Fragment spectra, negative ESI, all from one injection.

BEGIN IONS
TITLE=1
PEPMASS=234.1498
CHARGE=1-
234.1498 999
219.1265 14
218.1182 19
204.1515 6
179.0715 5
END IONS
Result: Ion C14H20NO2-, likely [M-H]- of C14H21NO2; structure open. Likely class: Benzene and substituted derivatives. (p = 0.99). Energy setting: 27.5.
Ranked candidates for C14H21NO2 [M-H]-: 2,6-ditert-butyl-4-nitrosophenol, CC(C)(C)c1cc(N=O)cc(C(C)(C)C)c1O, p=0.48; 1,3-ditert-butyl-5-nitrobenzene, CC(C)(C)c1cc([N+](=O)[O-])cc(C(C)(C)C)c1, p=0.04; none of these, p=0.48
Peaks: 234.1498 = C14H20NO2- (precursor); 219.1265 = C13H17NO2-•; 218.1182 = C13H16NO2- (CH4 lost)

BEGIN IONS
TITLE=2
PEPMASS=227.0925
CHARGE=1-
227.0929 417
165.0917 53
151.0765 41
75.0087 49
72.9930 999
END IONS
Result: Ion C11H15O5-, likely [M-H]- of C11H16O5; structure open. (p = 0.99). Energy setting: 27.5.
Ranked candidates for C11H16O5 [M-H]-: CC1=CC(=O)CC(C)(C)C1(O)C(O)C(=O)O (in silico), p=0.15; none of these, p=0.85
Peaks: 227.0929 = C11H15O5- (precursor); 165.0917 = C10H13O2- (CH2O3 lost); 151.0765 = C9H11O2- (C2H4O3 lost); 75.0087 = C2H3O3-; 72.9930 = C2HO3-

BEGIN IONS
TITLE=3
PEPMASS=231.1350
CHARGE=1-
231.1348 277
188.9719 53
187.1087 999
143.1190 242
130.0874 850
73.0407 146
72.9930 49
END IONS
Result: Ion C10H19N2O4-, likely [M-H]- of C10H20N2O4; structure open. Likely class: Carboxylic acids and derivatives. (p = 1.00). Energy setting: 27.5.
Ranked candidates for C10H20N2O4 [M-H]-: Threonylleucine, CC(C)CC(NC(=O)C(N)C(C)O)C(=O)O, p=0.30; Thr-Ile, CCC(C)C(NC(=O)C(N)C(C)O)C(=O)O, p=0.20; none of these, p=0.50
Peaks: 231.1348 = C10H19N2O4- (precursor); 187.1087 = C8H15N2O3- (C2H4O lost); 143.1190 = C7H15N2O- (C3H4O3 lost); 130.0874 = C6H12NO2-; 73.0407 = C2H5N2O-; 72.9930 = C2HO3-

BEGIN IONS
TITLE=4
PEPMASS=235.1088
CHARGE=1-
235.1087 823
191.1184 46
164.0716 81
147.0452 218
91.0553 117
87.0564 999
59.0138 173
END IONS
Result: Ala-phe, C12H16N2O3, [M-H]-, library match (level 2). SMILES CC(N)C(=O)NC(Cc1ccccc1)C(=O)O. Compound class: Organic acids and derivatives > Carboxylic acids and derivatives. Energy setting: 27.5.
Peaks: 235.1087 = C12H15N2O3- (precursor); 191.1184 = C11H15N2O- (CO2 lost); 164.0716 = C9H10NO2- (*NC(Cc1ccccc1)C(=O)O); 147.0452 = C9H7O2- (*C(Cc1ccccc1)C(=O)O); 91.0553 = C7H7- (*Cc1ccccc1); 87.0564 = C3H7N2O-

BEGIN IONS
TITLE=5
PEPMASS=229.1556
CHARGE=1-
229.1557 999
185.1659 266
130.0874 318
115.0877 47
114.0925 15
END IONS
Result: Ion C11H21N2O3-, likely [M-H]- of C11H22N2O3; structure open. Likely class: Carboxylic acids and derivatives. (p = 1.00). Energy setting: 27.5.
Ranked candidates for C11H22N2O3 [M-H]-: Valylleucine, CC(C)CC(NC(=O)C(N)C(C)C)C(=O)O, p=0.19; ValylIsoleucine, CCC(C)C(NC(=O)C(N)C(C)C)C(=O)O, p=0.10; none of these, p=0.71
Peaks: 229.1557 = C11H21N2O3- (precursor); 185.1659 = C10H21N2O- (CO2 lost); 130.0874 = C6H12NO2- (C5H9NO lost); 115.0877 = C5H11N2O-; 114.0925 = C6H12NO-

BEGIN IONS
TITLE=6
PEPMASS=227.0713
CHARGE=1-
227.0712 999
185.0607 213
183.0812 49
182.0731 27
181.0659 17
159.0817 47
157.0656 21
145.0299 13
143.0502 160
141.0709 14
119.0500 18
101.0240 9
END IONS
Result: Level 2: Resveratrol | C14H12O3 | [M-H]- | c1cc(O)ccc1C=Cc1cc(O)cc(O)c1 No standard was run, so an isomer is possible. Compound class: Phenylpropanoids and polyketides / Stilbenes. Energy setting: 27.5.
Peaks: 227.0712 = C14H11O3- (precursor); 185.0607 = C12H9O2- (C2H2O lost); 183.0812 = C13H11O- (CO2 lost); 182.0731 = C13H10O-•; 181.0659 = C13H9O- (CH2O2 lost); 157.0656 = C11H9O- (C3H2O2 lost); 145.0299 = C9H5O2- (C5H6O lost); 143.0502 = C10H7O- (C4H4O2 lost); 141.0709 = C11H9- (C3H2O3 lost); 119.0500 = C8H7O- (*C=Cc1ccc(O)cc1)

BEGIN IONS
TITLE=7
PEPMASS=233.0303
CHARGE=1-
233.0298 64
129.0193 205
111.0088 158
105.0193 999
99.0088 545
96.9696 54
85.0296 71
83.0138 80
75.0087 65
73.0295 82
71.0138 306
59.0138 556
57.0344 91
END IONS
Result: Ion C8H9O8-, likely [M-H]- of C8H10O8; structure open. (p = 0.99). Energy setting: 27.5.
Ranked candidates for C8H10O8 [M-H]-: [2,5-bis(hydroxymethyl)-3,6-dioxo-1,4-dioxan-2-yl] acetate, CC(=O)OC1(CO)OC(=O)C(CO)OC1=O, p=0.19; none of these, p=0.81
Peaks: 233.0298 = C8H9O8- (precursor); 129.0193 = C5H5O4-; 111.0088 = C5H3O3-; 105.0193 = C3H5O4-; 99.0088 = C4H3O3-; 85.0296 = C4H5O2-; 83.0138 = C4H3O2-; 75.0087 = C2H3O3-; 73.0295 = C3H5O2-; 71.0138 = C3H3O2-; 59.0138 = C2H3O2-; 57.0344 = C3H5O-

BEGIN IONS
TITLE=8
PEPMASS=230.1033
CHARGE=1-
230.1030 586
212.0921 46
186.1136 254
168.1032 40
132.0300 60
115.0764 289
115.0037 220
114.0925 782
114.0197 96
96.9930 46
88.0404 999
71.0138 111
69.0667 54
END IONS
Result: Ion formula C10H16NO5-; adduct and structure open. Likely class: Carboxylic acids and derivatives. (p = 1.00). Energy setting: 27.5.
Peaks: 230.1030 = C10H16NO5- (precursor); 212.0921 = C10H14NO4- (H2O lost); 186.1136 = C9H16NO3- (CO2 lost); 168.1032 = C9H14NO2- (CH2O3 lost); 132.0300 = C4H6NO4- (C6H10O lost); 115.0764 = C6H11O2-; 115.0037 = C4H3O4-; 114.0925 = C6H12NO-; 114.0197 = C4H4NO3-; 96.9930 = C4HO3-; 88.0404 = C3H6NO2-; 71.0138 = C3H3O2-

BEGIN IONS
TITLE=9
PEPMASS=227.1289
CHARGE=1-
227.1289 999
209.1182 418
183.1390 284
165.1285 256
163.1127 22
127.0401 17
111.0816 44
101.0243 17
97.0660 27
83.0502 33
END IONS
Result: Ion formula C12H19O4-; adduct and structure open. Likely class: Fatty Acyls. (p = 1.00). Energy setting: 27.5.
Peaks: 227.1289 = C12H19O4- (precursor); 209.1182 = C12H17O3- (H2O lost); 183.1390 = C11H19O2- (CO2 lost); 165.1285 = C11H17O- (CH2O3 lost); 163.1127 = C11H15O- (CH2O2 + H2O lost); 127.0401 = C6H7O3-; 111.0816 = C7H11O-; 101.0243 = C4H5O3-; 97.0660 = C6H9O-; 83.0502 = C5H7O-

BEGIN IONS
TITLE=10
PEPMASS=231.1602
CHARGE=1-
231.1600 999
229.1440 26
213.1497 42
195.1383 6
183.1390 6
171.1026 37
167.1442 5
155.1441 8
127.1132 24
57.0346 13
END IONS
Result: Ion C12H23O4-, likely [M-H]- of C12H24O4; structure open. (p = 1.00). Energy setting: 27.5.
Ranked candidates for C12H24O4 [M-H]-: 9,10-dihydroxydodecanoic acid, CCC(O)C(O)CCCCCCCC(=O)O, p=0.22; O=C(O)CCCCCCCC(O)CCCO (in silico), p=0.13; 9,11-dihydroxydodecanoic acid, CC(O)CC(O)CCCCCCCC(=O)O, p=0.08; none of these, p=0.57
Peaks: 231.1600 = C12H23O4- (precursor); 213.1497 = C12H21O3- (H2O lost); 183.1390 = C11H19O2- (CH4O2 lost); 171.1026 = C9H15O3- (C3H8O lost); 167.1442 = C11H19O- (CH2O2 + H2O lost); 155.1441 = C10H19O- (C2H4O3 lost); 127.1132 = C8H15O-; 57.0346 = C3H5O-

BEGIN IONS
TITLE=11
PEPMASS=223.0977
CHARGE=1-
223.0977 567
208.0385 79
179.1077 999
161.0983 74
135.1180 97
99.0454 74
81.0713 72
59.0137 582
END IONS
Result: Ion C12H15O4-, likely [M-H]- of C12H16O4; structure open. (p = 0.98). Energy setting: 27.5.
Peaks: 223.0977 = C12H15O4- (precursor); 179.1077 = C11H15O2- (CO2 lost); 161.0983 = C11H13O- (CH2O3 lost); 135.1180 = C10H15- (C2O4 lost); 99.0454 = C5H7O2-; 81.0713 = C6H9-; 59.0137 = C2H3O2-

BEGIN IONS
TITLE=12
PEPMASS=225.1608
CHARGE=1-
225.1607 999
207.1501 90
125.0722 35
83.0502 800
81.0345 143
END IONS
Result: Ion C12H21N2O2-, likely [M-H]- of C12H22N2O2; structure open. (p = 0.99). Energy setting: 27.5.
Peaks: 225.1607 = C12H21N2O2- (precursor); 207.1501 = C12H19N2O- (H2O lost); 125.0722 = C6H9N2O-; 83.0502 = C5H7O-; 81.0345 = C5H5O-

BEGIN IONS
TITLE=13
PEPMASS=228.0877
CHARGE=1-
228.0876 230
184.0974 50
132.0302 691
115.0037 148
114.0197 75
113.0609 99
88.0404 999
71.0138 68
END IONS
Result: Ion C10H14NO5-, likely [M-H]- of C10H15NO5; structure open. Likely class: Carboxylic acids and derivatives. (p = 1.00). Energy setting: 27.5.
Ranked candidates for C10H15NO5 [M-H]-: CCC=CCC(=O)NC(CC(=O)O)C(=O)O (in silico), p=0.16; CC(C)=CCC(=O)NC(CC(=O)O)C(=O)O (in silico), p=0.04; none of these, p=0.80
Peaks: 228.0876 = C10H14NO5- (precursor); 184.0974 = C9H14NO3- (CO2 lost); 132.0302 = C4H6NO4- (C6H8O lost); 115.0037 = C4H3O4-; 114.0197 = C4H4NO3-; 113.0609 = C6H9O2-; 88.0404 = C3H6NO2-; 71.0138 = C3H3O2-

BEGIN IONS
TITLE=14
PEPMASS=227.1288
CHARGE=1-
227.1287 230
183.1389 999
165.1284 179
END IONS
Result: Ion formula C12H19O4-; adduct and structure open. Likely class: Fatty Acyls. (p = 1.00). Energy setting: 27.5.
Peaks: 227.1287 = C12H19O4- (precursor); 183.1389 = C11H19O2- (CO2 lost); 165.1284 = C11H17O- (CH2O3 lost)

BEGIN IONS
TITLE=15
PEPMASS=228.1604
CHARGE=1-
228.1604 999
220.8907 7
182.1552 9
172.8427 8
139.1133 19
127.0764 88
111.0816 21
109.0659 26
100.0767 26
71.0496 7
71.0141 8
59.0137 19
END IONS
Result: Ion formula C12H22NO3-; adduct and structure open. (p = 0.98). Energy setting: 27.5.
Peaks: 228.1604 = C12H22NO3- (precursor); 182.1552 = C11H20NO- (CH2O2 lost); 139.1133 = C9H15O- (C3H7NO2 lost); 127.0764 = C7H11O2-; 111.0816 = C7H11O-; 109.0659 = C7H9O-; 100.0767 = C5H10NO-; 71.0496 = C4H7O-; 71.0141 = C3H3O2-; 59.0137 = C2H3O2-

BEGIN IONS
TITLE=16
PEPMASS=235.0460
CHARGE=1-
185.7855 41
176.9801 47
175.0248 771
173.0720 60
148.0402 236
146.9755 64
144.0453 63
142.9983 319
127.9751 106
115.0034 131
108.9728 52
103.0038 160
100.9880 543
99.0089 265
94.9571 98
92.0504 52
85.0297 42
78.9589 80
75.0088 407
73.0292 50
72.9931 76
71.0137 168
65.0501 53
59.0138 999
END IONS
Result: Ion formula C8H11O8-; adduct and structure open. (p = 0.99). Energy setting: 27.5.
Peaks: 175.0248 = C6H7O6- (C2H4O2 lost); 142.9983 = C5H3O5- (C3H8O3 lost); 127.9751 = C4O5-•; 115.0034 = C4H3O4-; 103.0038 = C3H3O4-; 100.9880 = C3HO4-; 99.0089 = C4H3O3-; 85.0297 = C4H5O2-; 75.0088 = C2H3O3-; 73.0292 = C3H5O2-; 72.9931 = C2HO3-; 71.0137 = C3H3O2-; 59.0138 = C2H3O2-

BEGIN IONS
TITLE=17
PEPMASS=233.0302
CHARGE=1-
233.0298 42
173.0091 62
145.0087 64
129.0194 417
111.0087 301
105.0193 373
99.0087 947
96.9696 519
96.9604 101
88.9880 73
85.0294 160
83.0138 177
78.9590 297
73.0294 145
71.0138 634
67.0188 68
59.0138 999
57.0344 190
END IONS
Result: Ion C8H9O8-, likely [M-H]- of C8H10O8; structure open. (p = 0.93). Energy setting: 27.5.
Peaks: 233.0298 = C8H9O8- (precursor); 173.0091 = C6H5O6- (C2H4O2 lost); 129.0194 = C5H5O4-; 111.0087 = C5H3O3-; 105.0193 = C3H5O4-; 99.0087 = C4H3O3-; 88.9880 = C2HO4-; 85.0294 = C4H5O2-; 83.0138 = C4H3O2-; 73.0294 = C3H5O2-; 71.0138 = C3H3O2-; 67.0188 = C4H3O-; 59.0138 = C2H3O2-; 57.0344 = C3H5O-

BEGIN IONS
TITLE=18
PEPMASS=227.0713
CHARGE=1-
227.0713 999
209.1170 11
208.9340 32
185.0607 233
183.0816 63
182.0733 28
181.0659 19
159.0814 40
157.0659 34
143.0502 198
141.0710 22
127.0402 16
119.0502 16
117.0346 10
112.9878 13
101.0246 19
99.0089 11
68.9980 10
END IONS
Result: [M-H]-, C14H12O3, Oc1ccc(C=Cc2cc(O)cc(O)c2)cc1, Resveratrol [level 2]. Compound class: Stilbenes. Energy setting: 27.5.
Peaks: 227.0713 = C14H11O3- (precursor); 185.0607 = C12H9O2- (C2H2O lost); 183.0816 = C13H11O- (CO2 lost); 182.0733 = C13H10O-•; 181.0659 = C13H9O- (CH2O2 lost); 157.0659 = C11H9O- (C3H2O2 lost); 143.0502 = C10H7O- (C4H4O2 lost); 141.0710 = C11H9- (C3H2O3 lost); 119.0502 = C8H7O- (*C=Cc1ccc(O)cc1); 68.9980 = C3HO2-

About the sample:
Study organism: Pinellia ternata
MS platform: Q Exactive
Title: Reference metabolome of Pinellia ternata, several tissues, redundant spectra removed
